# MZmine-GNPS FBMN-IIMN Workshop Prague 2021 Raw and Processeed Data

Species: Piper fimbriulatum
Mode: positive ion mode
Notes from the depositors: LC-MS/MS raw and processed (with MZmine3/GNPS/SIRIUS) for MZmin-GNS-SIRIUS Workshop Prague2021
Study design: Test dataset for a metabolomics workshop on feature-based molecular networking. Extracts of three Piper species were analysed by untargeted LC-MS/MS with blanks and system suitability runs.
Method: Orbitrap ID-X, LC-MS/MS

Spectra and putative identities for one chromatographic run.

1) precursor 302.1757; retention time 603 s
135.0439[1000] = C8H7O2+
187.0753[663] = C12H11O2+
57.0699[208] = C4H9+
157.0646[179] = C11H9O+
129.0698[129] = C10H9+
74.0963[95] = C4H12N+
173.0597[83]
68.0620[78]
171.0804[67] = C12H11O+
185.0598[55]
229.0861[54] = C14H13O3+ (C4H11N lost)
161.0596[50] = C10H9O2+
131.0491[47] = C9H7O+
152.1069[47] = C9H14NO+
167.1304[44]
67.0542[43]
201.0909[39] = C13H13O2+
128.1068[37] = C7H14NO+
81.0697[36] = C6H9+
199.0753[29]
79.0541[20] = C6H7+
143.0855[20] = C11H11+
181.0647[19]
123.0439[19]
72.0443[18]
201.0546[17]
86.0963[17] = C5H12N+
159.0438[15]
Assignment: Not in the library, but it fragments like 4,5-Dihydropiperlonguminine (CC(C)CNC(=O)C=CCCc1ccc2c(c1)OCO2) offset by +26.0157 = +C2H2. Likely C18H23NO3, observed as [M+H]+. Treat the relationship as a lead only.

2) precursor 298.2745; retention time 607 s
81.0695[1000] = C6H9+
95.0851[968] = C7H11+
57.0696[800] = C4H9+
69.0695[695] = C5H9+
71.0852[597] = C5H11+
67.0539[583] = C5H7+
83.0852[400] = C6H11+
109.1008[394] = C8H13+
97.1008[302] = C7H13+
133.1009[181] = C10H13+
107.0852[174] = C8H11+
93.0696[162] = C7H9+
123.1164[143] = C9H15+
85.1009[141] = C6H13+
119.0851[124] = C9H11+
121.1008[123] = C9H13+
79.0539[121] = C6H7+
91.0538[115] = C7H7+
147.1168[107] = C11H15+
105.0695[104] = C8H9+
137.1319[70] = C10H17+
161.1326[69] = C12H17+
97.0645[62] = C6H9O+
111.0801[57] = C7H11O+
135.1167[51] = C10H15+
83.0488[44] = C5H7O+
99.0801[38]
111.1161[36]
Assignment: Composition C18H36NO2+; not identified further.

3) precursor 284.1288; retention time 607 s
135.0437[1000] = C8H7O2+
201.0544[586] = C12H9O3+ (C5H9N lost)
115.0539[261] = C9H7+
113.9633[221]
171.0438[185] = C11H7O2+
110.0597[169] = C6H8NO+
143.0486[113] = C10H7O+
209.8847[87]
159.0434[76] = C10H7O2+
72.9367[56]
232.9005[53]
149.0841[53]
173.0593[51] = C11H9O2+
57.0698[49]
Assignment: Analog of Piperine (O=C(C=CC=Cc1ccc2c(c1)OCO2)N1CCCCC1); mass difference -2.0157, -H2. Likely C17H17NO3, observed as [M+H]+. Likely change: two fewer hydrogens (one more ring or double bond). The formula is firmer than the structure.

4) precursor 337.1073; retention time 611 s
135.0439[1000] = C8H7O2+
185.0599[359] = C12H9O2+
261.0917[266]
231.0810[234]
289.0870[179]
267.0659[170]
203.0856[162] = C16H11+
266.0583[150]
209.0601[132] = C14H9O2+
173.0598[122] = C11H9O2+
187.0756[116] = C12H11O2+
237.0553[113]
129.0697[111] = C10H9+
157.0645[101] = C11H9O+
149.0597[94] = C9H9O2+
215.0706[86] = C13H11O3+
277.0870[84]
249.0919[80]
219.0810[76]
259.0758[71]
71.0489[59] = C4H7O+
279.0662[59]
131.0490[53] = C9H7O+
197.0599[52] = C13H9O2+
161.0596[51]
247.0762[43]
175.0392[42] = C10H7O3+
147.0438[36] = C9H7O2+
Assignment: [M+H-H2O]+, C20H18O6, c1cc2c(cc1C1OCC3C(c4ccc5c(c4)OCO5)OCC13)OCO2, Sesamin [level 2]. Belongs to Furanoid lignans.

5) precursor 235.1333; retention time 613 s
57.0697[1000] = C4H9+
79.0540[149] = C6H7+
161.0595[110] = C10H9O2+ (C4H10O lost)
179.0707[89] = C10H11O3+ (C4H8 lost)
105.0694[72] = C8H9+
123.0441[67] = C7H7O2+
55.0176[63] = C3H3O+
151.0747[58] = C9H11O2+ (C5H8O lost)
91.0537[50] = C7H7+
107.0487[48] = C7H7O+
147.0805[43] = C10H11O+ (C4H8O2 lost)
81.0696[43] = C6H9+
93.0695[40]
95.0858[37]
162.0662[36]
119.0849[35]
105.0330[34]
55.9342[33]
67.0539[30]
95.0492[30]
107.0848[29]
55.0542[25]
121.0652[23]
Assignment: Ion C14H19O3+, likely [M+H]+ of C14H18O3; structure open.

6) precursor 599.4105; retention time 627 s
233.1538[1000] = C15H21O2+
165.0908[939] = C10H13O2+
121.1008[823] = C9H13+
221.1539[756] = C14H21O2+
107.0851[623] = C8H11+
157.1009[615] = C12H13+
119.0852[546] = C9H11+
145.1010[524] = C11H13+
151.0750[455] = C9H11O2+
171.1167[455] = C13H15+
133.1008[444] = C10H13+
203.1428[430] = C14H19O+
147.0801[410] = C10H11O+
143.0853[390] = C11H11+
183.1167[387] = C14H15+
159.1165[378] = C12H15+
93.0695[370] = C7H9+
197.1323[350] = C15H17+
173.1324[323] = C13H17+
167.1064[321] = C10H15O2+
105.0695[316] = C8H9+
209.1324[313] = C16H17+
207.1381[288] = C13H19O2+
95.0852[283] = C7H11+
169.1009[280] = C13H13+
149.0959[271] = C10H13O+
185.1323[262] = C14H17+
195.1166[261] = C15H15+
Assignment: Composition C40H55O4+; not identified further. Likely class: Prenol lipids.

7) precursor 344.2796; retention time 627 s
73.0281[1000] = C3H5O2+
121.0646[207] = C8H9O+
298.2747[190]
226.2531[141] = C15H32N+
163.0750[128] = C10H11O2+
116.0702[94] = C5H10NO2+
147.0804[94] = C10H11O+
89.0595[93]
165.0911[78] = C10H13O2+
130.0859[54] = C6H12NO2+
272.2588[51]
151.0753[51] = C9H11O2+
107.0489[43] = C7H7O+
344.2792[38] = C19H38NO4+ precursor
88.0757[37]
225.1296[35]
241.2376[35]
270.2820[35]
162.0750[33]
300.2313[31]
60.9095[29]
85.0034[29]
Assignment: Ion formula probably C19H38NO4+.

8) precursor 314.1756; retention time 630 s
187.0755[1000] = C12H11O2+
86.0963[836] = C5H12N+
157.0648[250] = C11H9O+
129.0699[145] = C10H9+
135.0441[134] = C8H7O2+
112.0756[130] = C6H10NO+
84.0807[116] = C5H10N+
229.0864[113]
173.0599[80] = C11H9O2+
140.1070[70] = C8H14NO+
69.0698[61] = C5H9+
185.0599[56] = C12H9O2+
201.0912[44] = C13H13O2+
171.0806[39]
199.0755[27]
131.0492[21]
201.0550[19]
161.0598[17]
159.0441[14]
211.0757[11]
154.1227[10]
Assignment: Composition C19H24NO3+; not identified further. Likely class: Benzodioxoles.

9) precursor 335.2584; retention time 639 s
67.0538[1000] = C5H7+
81.0695[939] = C6H9+
95.0851[819] = C7H11+
79.0538[605] = C6H7+
93.0695[574] = C7H9+
107.0851[295] = C8H11+
69.0695[254] = C5H9+
109.1007[239] = C8H13+
121.1005[227] = C9H13+
91.0539[191] = C7H7+
105.0694[169] = C8H9+
135.1162[131] = C10H15+
230.8749[124]
83.0851[112] = C6H11+
119.0854[104] = C9H11+
133.1007[74] = C10H13+
131.0852[69] = C10H11+
95.0490[69] = C6H7O+
89.0593[67]
71.0489[64] = C4H7O+
155.0660[55]
288.2619[54]
293.8085[49]
Assignment: Composition C21H35O3+; not identified further.

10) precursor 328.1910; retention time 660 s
135.0437[1000] = C8H7O2+
79.0538[176] = C6H7+
187.0752[120] = C12H11O2+
131.0488[100] = C9H7O+
105.0696[79] = C8H9+
107.0852[64] = C8H11+
161.0594[61] = C10H9O2+
133.0641[51] = C9H9O+
157.0645[40] = C11H9O+
86.0959[37]
129.0695[35]
123.0438[32]
103.0538[28]
128.1065[27]
117.0691[26]
94.0773[25]
93.0697[21]
145.0646[21]
98.0599[20]
193.1456[20]
72.0441[19]
154.1223[17]
192.1385[17]
91.0539[17]
185.0606[16]
197.0965[16]
155.0844[14]
173.0589[13]
Assignment: Composition C20H26NO3+; not identified further. Likely class: Benzodioxoles.

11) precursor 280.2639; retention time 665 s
81.0695[1000] = C6H9+
95.0851[965] = C7H11+
69.0695[797] = C5H9+
67.0539[745] = C5H7+
109.1007[534] = C8H13+
83.0852[424] = C6H11+
57.0697[303] = C4H9+
93.0695[301] = C7H9+
91.0538[255] = C7H7+
97.1009[228] = C7H13+
79.0538[221] = C6H7+
119.0854[211] = C9H11+
133.1011[178] = C10H13+
105.0693[170] = C8H9+
107.0849[161] = C8H11+
121.1010[140] = C9H13+
147.1168[138] = C11H15+
97.0644[133] = C6H9O+
100.0753[125] = C5H10NO+
123.1167[116] = C9H15+
71.0852[104] = C5H11+
114.0908[98] = C6H12NO+
86.0598[89] = C4H8NO+
111.0805[77] = C7H11O+
220.0615[77]
135.1164[73] = C10H15+
161.1321[63]
72.0804[53] = C4H10N+
Assignment: Composition C18H34NO+; not identified further. Likely class: Fatty Acyls.

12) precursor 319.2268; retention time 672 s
83.0489[1000] = C5H7O+
105.0697[541] = C8H9+
119.0854[287] = C9H11+
123.0803[208] = C8H11O+
161.1323[192] = C12H17+
209.1324[171]
185.1324[159] = C14H17+
111.0803[149] = C7H11O+
203.1431[146] = C14H19O+
137.0959[123] = C9H13O+
69.0697[109] = C5H9+
99.0803[102] = C6H11O+
95.0854[94] = C7H11+
145.1010[91] = C11H13+
149.0959[91] = C10H13O+
107.0853[90] = C8H11+
97.0646[87] = C6H9O+
175.1481[84] = C13H19+
135.1167[77] = C10H15+
121.1011[76] = C9H13+
133.1010[75] = C10H13+
165.1274[65] = C11H17O+
115.0751[63] = C6H11O2+
159.1167[62] = C12H15+
199.1481[53] = C15H19+
147.1168[53] = C11H15+
149.1324[50] = C11H17+
273.1848[47] = C18H25O2+ (C2H6O lost)
Assignment: Ion C20H31O3+, likely [M+H]+ of C20H30O3; structure open.

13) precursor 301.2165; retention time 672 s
83.0493[1000] = C5H7O+
105.0702[241] = C8H9+
137.0967[214] = C9H13O+
149.0968[133]
119.0860[104] = C9H11+
185.1334[103]
123.0808[98] = C8H11O+
95.0859[91] = C7H11+
209.1339[74]
203.1441[59]
161.1332[59]
121.1015[58] = C9H13+
109.1015[53] = C8H13+
107.0859[50] = C8H11+
145.1017[46] = C11H13+
157.1017[45] = C12H13+
159.1176[37]
69.0700[36]
81.0700[36]
113.0964[34]
165.1285[33]
147.1175[33]
133.1016[30]
93.0701[30]
170.1099[29]
199.1496[29]
171.1175[28]
173.1337[26]
Assignment: Composition C20H29O2+; not identified further.

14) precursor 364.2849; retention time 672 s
83.0488[1000] = C5H7O+
105.0695[385] = C8H9+
209.1324[294]
161.1321[291] = C12H17+
203.1430[276] = C14H19O+
123.0801[213] = C8H11O+
119.0851[209] = C9H11+
185.1322[204] = C14H17+
137.0958[178] = C9H13O+
149.0957[140] = C10H13O+
259.2058[134] = C18H27O+
99.0800[121] = C6H11O+
95.0851[115] = C7H11+
283.2051[96] = C20H27O+ (C2H11NO2 lost)
165.1268[92] = C11H17O+
273.1853[83]
145.1005[80] = C11H13+
227.1436[78]
175.1484[74] = C13H19+
69.0694[71] = C5H9+
301.2155[71] = C20H29O2+ (C2H9NO lost)
111.0801[69] = C7H11O+
159.1167[69] = C12H15+
107.0854[68] = C8H11+
265.1946[66] = C20H25+ (C2H13NO3 lost)
81.0696[65] = C6H9+
97.0643[63] = C6H9O+
201.1633[54] = C15H21+
Assignment: Composition C22H38NO3+; not identified further.

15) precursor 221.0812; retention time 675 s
163.0385[1000] = C9H7O3+ caffeoyl acylium
147.0436[971] = C9H7O2+ coumaroyl acylium
162.0672[505] = C10H10O2+•
135.0436[498] = C8H7O2+ (C4H6O2 lost)
119.0487[399] = C8H7O+
190.0619[371] = C11H10O3+•
175.0387[348] = C10H7O3+ (C2H6O lost)
178.0621[346] = C10H10O3+•
102.0459[294] = C8H6+•
130.0410[278] = C9H6O+•
107.0488[263] = C7H7O+
91.0537[260] = C7H7+ benzyl/tropylium
132.0565[226] = C9H8O+•
149.0592[198] = C9H9O2+ (C3H4O2 lost)
79.0538[182] = C6H7+
193.0847[178] = C11H13O3+ (CO lost)
118.0409[175] = C8H6O+•
160.0517[170] = C10H8O2+•
148.0517[162] = C9H8O2+•
191.0336[162] = C10H7O4+ (C2H6 lost)
131.0488[160] = C9H7O+ (C3H6O3 lost)
104.0617[138]
103.0536[122]
161.0594[115] = C10H9O2+ (C2H4O2 lost)
163.0748[110] = C10H11O2+ (C2H2O2 lost)
105.0694[105]
176.0470[105] = C10H8O3+•
177.0537[98] = C10H9O3+ feruloyl acylium
Assignment: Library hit: 3,4,5-Trimethoxycinnamic acid; C12H14O5; [M+H-H2O]+; COc1cc(C=CC(=O)O)cc(OC)c1OC. (Phenylpropanoids and polyketides / Cinnamic acids and derivatives)

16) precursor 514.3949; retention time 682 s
89.0592[1000] = C4H9O2+
133.0855[291] = C6H13O3+
71.0853[192] = C5H11+
85.1009[164] = C6H13+
Assignment: Ion C25H56NO9+, likely [M+NH4]+ of C25H52O9; structure open. Likely class: Organooxygen compounds.
Candidates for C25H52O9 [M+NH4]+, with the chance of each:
  CCCCCCCCCOCCOCCOCCOCCOCCOCCOCCOCCO: 0.46
  CC(C)CCCCCCOCCOCCOCCOCCOCCOCCOCCOCCO (in silico): 0.03
  none of these: 0.51

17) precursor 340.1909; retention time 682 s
135.0436[1000] = C8H7O2+
86.0960[333] = C5H12N+
112.0752[132] = C6H10NO+
213.0910[91] = C14H13O2+
84.0804[86] = C5H10N+
69.0695[61] = C5H9+
183.0803[47] = C13H11O+
155.0851[33]
173.0594[33]
154.1217[32]
255.1016[28]
227.1062[25]
211.0757[18]
161.0586[16]
185.0600[15]
159.0437[14]
140.1071[13]
197.0957[12]
Assignment: Composition C21H26NO3+; not identified further. Likely class: Benzodioxoles.

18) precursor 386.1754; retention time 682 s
105.0332[1000] = C7H5O+
233.0967[270]
265.1223[194] = C18H17O2+
250.0995[115]
234.1047[90]
95.0488[72] = C6H7O+
218.0718[60]
122.0592[54] = C7H8NO+
359.2857[38]
198.2335[38]
Assignment: Composition C25H24NO3+; not identified further.

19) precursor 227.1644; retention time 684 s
111.0436[1000] = C6H7O2+
125.0593[488] = C7H9O2+
55.0540[477] = C4H7+
107.0851[323] = C8H11+
57.0696[222] = C4H9+
93.0695[217] = C7H9+
95.0851[200] = C7H11+
135.0801[158]
135.1164[141] = C10H15+ (C3H8O3 lost)
83.0487[137] = C5H7O+
145.1009[123] = C11H13+ (C2H10O3 lost)
97.0644[101] = C6H9O+
81.0694[94] = C6H9+
67.0539[93] = C5H7+
111.0800[81] = C7H11O+
181.1221[73] = C11H17O2+ (C2H6O lost)
109.0643[63] = C7H9O+
105.0694[62] = C8H9+
79.0538[59] = C6H7+
163.1115[58] = C11H15O+ (C2H8O2 lost)
69.0695[52] = C5H9+
91.0537[48] = C7H7+
153.1270[45] = C10H17O+ (C3H6O2 lost)
95.0487[44] = C6H7O+
121.0643[43] = C8H9O+
122.0725[28]
127.0754[26]
119.0853[26]
Assignment: Ion C13H23O3+, likely [M+H]+ of C13H22O3; structure open.

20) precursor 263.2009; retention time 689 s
105.0696[1000] = C8H9+
81.0696[898] = C6H9+
91.0539[808] = C7H7+
93.0696[792] = C7H9+
79.0539[715] = C6H7+
67.0540[708] = C5H7+
107.0853[621] = C8H11+
69.0696[615] = C5H9+
133.0647[531] = C9H9O+
83.0489[500] = C5H7O+
55.0177[492] = C3H3O+
95.0852[444] = C7H11+
95.0489[422] = C6H7O+
81.0332[411] = C5H5O+
107.0489[359] = C7H7O+
117.0696[343] = C9H9+
119.0854[323] = C9H11+
133.1009[285] = C10H13+
55.0541[269] = C4H7+
97.0644[242] = C6H9O+
109.0646[220] = C7H9O+
109.1007[181] = C8H13+
147.1168[171] = C11H15+
111.0802[167] = C7H11O+
121.1008[153] = C9H13+
105.0330[129] = C7H5O+
145.1010[123] = C11H13+
71.0490[116] = C4H7O+
Assignment: Composition C17H27O2+; not identified further.

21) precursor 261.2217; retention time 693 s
93.0697[1000] = C7H9+
79.0540[693] = C6H7+
81.0696[677] = C6H9+
67.0540[587] = C5H7+
107.0853[563] = C8H11+
95.0853[545] = C7H11+
121.1009[526] = C9H13+
91.0540[384] = C7H7+
135.1168[334] = C10H15+
105.0697[318] = C8H9+
149.1324[292] = C11H17+
119.0853[229] = C9H11+
109.1010[216] = C8H13+
145.1010[213] = C11H13+
163.1480[206] = C12H19+ (C6H10O lost)
133.1010[205] = C10H13+
55.0541[202] = C4H7+
131.0853[188] = C10H11+
147.1168[123] = C11H15+
69.0696[119] = C5H9+
161.1322[116] = C12H17+
159.1170[114] = C12H15+
117.0698[96] = C9H9+
83.0853[88] = C6H11+
187.1476[85] = C14H19+ (C4H10O lost)
173.1326[83] = C13H17+ (C5H12O lost)
57.0697[77] = C4H9+
95.0487[69] = C6H7O+
Assignment: Composition C18H29O+; not identified further.

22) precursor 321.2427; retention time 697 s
105.0699[1000] = C8H9+
119.0856[513] = C9H11+
161.1325[491] = C12H17+
203.1432[359] = C14H19O+
145.1013[300] = C11H13+
201.1638[262] = C15H21+
69.0699[241] = C5H9+
185.1328[233]
107.0855[214] = C8H11+
173.1327[213] = C13H17+
175.1484[188] = C13H19+
97.0648[187] = C6H9O+
115.0754[176] = C6H11O2+
133.1013[174] = C10H13+
159.1169[173] = C12H15+
121.1013[162] = C9H13+
95.0856[158] = C7H11+
165.1276[156] = C11H17O+
135.1169[152] = C10H15+
211.1485[142]
275.2007[137] = C18H27O2+ (C2H6O lost)
155.0855[116] = C12H11+
113.0961[110] = C7H13O+
127.0754[101] = C7H11O2+
151.1118[98] = C10H15O+
149.1328[96] = C11H17+
199.1482[93]
81.0699[92] = C6H9+
Assignment: Ion C20H33O3+, likely [M+H]+ of C20H32O3; structure open.
